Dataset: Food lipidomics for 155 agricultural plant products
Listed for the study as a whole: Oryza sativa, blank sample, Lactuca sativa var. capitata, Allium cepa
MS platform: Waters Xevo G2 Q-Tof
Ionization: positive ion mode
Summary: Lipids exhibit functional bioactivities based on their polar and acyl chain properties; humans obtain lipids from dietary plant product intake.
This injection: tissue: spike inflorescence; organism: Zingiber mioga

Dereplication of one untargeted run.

add_spectrum(spectrum=1, precursor_mz=670.6329, precursor_charge="1+", rt_s=407, collision_energy=20, Mz=[637.6022, 636.5956, 635.5982, 399.3701, 399.3054, 398.3913, 398.3705, 397.3676, 369.3185, 341.3091, 314.2759, 313.2721, 256.2856, 109.1021], intensity=[88, 438, 1000, 50, 50, 217, 220, 973, 68, 103, 177, 890, 52, 64], annotation=["", "C40H78NO4+ (CH6O lost)", "C41H79O4+ (H2O + NH3 lost)", "", "", "", "", "C25H49O3+", "", "C24H39N+•", "", "C19H37O3+", "", "C8H13+"])
Assignment: Ion formula C41H84NO5+; adduct and structure open.

add_spectrum(spectrum=2, precursor_mz=670.6329, precursor_charge="1+", rt_s=408, collision_energy=20, Mz=[653.6291, 636.6023, 636.5620, 635.5986, 422.8922, 399.3704, 398.3834, 398.3674, 397.3638, 315.2710, 314.2781, 313.2755, 123.1176, 109.1013], intensity=[142, 221, 270, 1000, 110, 60, 166, 256, 975, 74, 248, 809, 104, 146], annotation=["", "", "", "C41H79O4+ (H2O + NH3 lost)", "", "", "", "", "", "", "", "C19H37O3+", "C9H15+", "C8H13+"])
Assignment: Ion formula probably C41H84NO5+.

add_spectrum(spectrum=3, precursor_mz=840.7075, precursor_charge="1+", rt_s=436, collision_energy=20, Mz=[840.7011, 823.6991, 596.4783, 595.4720, 546.4797, 546.4606, 545.4573, 315.2040, 261.2314, 261.2216, 147.1116, 133.0996, 109.0994, 109.0897], intensity=[206, 99, 189, 682, 141, 369, 1000, 165, 99, 214, 130, 115, 96, 93], annotation=["C53H94NO6+ precursor", "", "", "C39H63O4+", "C39H62O+•", "", "C35H61O4+", "", "", "C18H29O+", "", "", "", ""])
Assignment: Level 3: TG 50:6 | C53H90O6 | [M+NH4]+.

add_spectrum(spectrum=4, precursor_mz=840.7006, precursor_charge="1+", rt_s=436, collision_energy=20, Mz=[840.6998, 823.6803, 600.8998, 596.4832, 596.4413, 595.4771, 595.4457, 547.4497, 546.4579, 545.4534, 485.3856, 261.2198, 211.2056, 121.0990], intensity=[164, 98, 85, 106, 108, 487, 103, 86, 274, 1000, 75, 180, 70, 121], annotation=["C53H94NO6+ precursor", "C53H91O6+ (NH3 lost)", "", "", "C38H60O5+•", "", "", "", "", "C35H61O4+", "C28H53O6+", "C18H29O+", "C14H27O+", ""])
Assignment: [M+NH4]+ of TG 50:6, C53H90O6 (rule-based lipid annotation).

add_spectrum(spectrum=5, precursor_mz=840.7067, precursor_charge="1+", rt_s=437, collision_energy=20, Mz=[840.7086, 824.6747, 596.4756, 595.4691, 546.4724, 546.4415, 545.4572, 285.2462, 261.2208, 213.1597, 173.1351, 159.1190, 121.0980, 111.1179], intensity=[311, 67, 155, 604, 176, 127, 1000, 64, 92, 84, 211, 87, 119, 62], annotation=["C53H94NO6+ precursor", "C52H90NO6+ (CH4 lost)", "", "C39H63O4+", "C31H64NO6+", "", "C35H61O4+", "", "C18H29O+", "", "", "", "", ""])
Assignment: triacylglycerol; TG 50:6; C53H90O6; [M+NH4]+.
